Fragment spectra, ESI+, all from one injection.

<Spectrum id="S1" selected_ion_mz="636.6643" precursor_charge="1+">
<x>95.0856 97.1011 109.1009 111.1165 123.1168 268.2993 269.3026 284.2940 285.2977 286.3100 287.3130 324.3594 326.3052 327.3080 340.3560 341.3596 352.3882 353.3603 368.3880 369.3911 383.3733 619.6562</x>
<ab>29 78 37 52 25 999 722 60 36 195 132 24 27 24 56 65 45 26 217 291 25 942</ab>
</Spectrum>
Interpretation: Ion C42H86NO2+, likely [M+H]+ of C42H85NO2; structure open. Retention 66.9 min.
Chance of each structure for C42H85NO2 [M+H]+: N-[(2S,3R)-3-hydroxyoctadecan-2-yl]tetracosanamide, CCCCCCCCCCCCCCCCCCCCCCCC(=O)NC(C)C(O)CCCCCCCCCCCCCCC (0.21); something else (0.79)
Annotated peaks: 368.3880: C24H50NO+; 340.3560: C22H46NO+; 286.3100: C18H40NO+; 284.2940: C18H38NO+; 268.2993: C18H38N+; 111.1165: C8H15+; 97.1011: C7H13+

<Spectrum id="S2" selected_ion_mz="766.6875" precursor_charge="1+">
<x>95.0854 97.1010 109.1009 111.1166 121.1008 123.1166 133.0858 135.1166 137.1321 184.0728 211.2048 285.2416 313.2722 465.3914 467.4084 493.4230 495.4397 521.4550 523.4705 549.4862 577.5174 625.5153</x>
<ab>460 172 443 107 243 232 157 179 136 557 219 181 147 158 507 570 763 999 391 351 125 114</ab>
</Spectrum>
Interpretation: triacylglycerol; TG 44:1; C47H88O6; [M+NH4]+. Only the total of carbons and double bonds is known. Retention 68.5 min.
Annotated peaks: 577.5174: C37H69O4+; 549.4862: C35H65O4+; 523.4705: C33H63O4+; 521.4550: C33H61O4+; 495.4397: C31H59O4+; 493.4230: C31H57O4+; 467.4084: C29H55O4+; 465.3914: C29H53O4+; 313.2722: C19H37O3+; 285.2416: C17H33O3+; 211.2048: C14H27O+; 137.1321: C10H17+; 135.1166: C10H15+; 123.1166: C9H15+; 121.1008: C9H13+; 111.1166: C8H15+; 109.1009: C8H13+; 97.1010: C7H13+; 95.0854: C7H11+

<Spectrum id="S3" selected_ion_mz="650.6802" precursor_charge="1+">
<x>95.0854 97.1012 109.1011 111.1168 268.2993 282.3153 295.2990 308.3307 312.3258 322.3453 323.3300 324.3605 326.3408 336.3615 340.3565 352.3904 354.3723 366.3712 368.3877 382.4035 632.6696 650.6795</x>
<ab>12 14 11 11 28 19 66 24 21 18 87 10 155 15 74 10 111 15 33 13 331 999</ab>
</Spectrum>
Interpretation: Tentative composition C43H88NO2+. Retention 67.5 min.
Annotated peaks: 650.6795: C43H88NO2+ precursor; 632.6696: C43H86NO+; 368.3877: C24H50NO+; 366.3712: C24H48NO+; 354.3723: C23H48NO+; 340.3565: C22H46NO+; 336.3615: C23H46N+; 326.3408: C21H44NO+; 323.3300: C22H43O+; 322.3453: C22H44N+; 312.3258: C20H42NO+; 308.3307: C21H42N+; 295.2990: C20H39O+; 282.3153: C19H40N+; 268.2993: C18H38N+; 97.1012: C7H13+

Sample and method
Organism or sample type: Homo sapiens
Acquired on: LTQ Orbitrap Velos
Study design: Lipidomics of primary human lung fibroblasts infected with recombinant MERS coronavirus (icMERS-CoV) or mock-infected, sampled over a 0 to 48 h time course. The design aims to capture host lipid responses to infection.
Run details: material: primary lung fibroblasts; method: lipidomics LC-MS/MS, HSST3 column, positive mode; treatment: icMERS-CoV infection; time: 48 h
Data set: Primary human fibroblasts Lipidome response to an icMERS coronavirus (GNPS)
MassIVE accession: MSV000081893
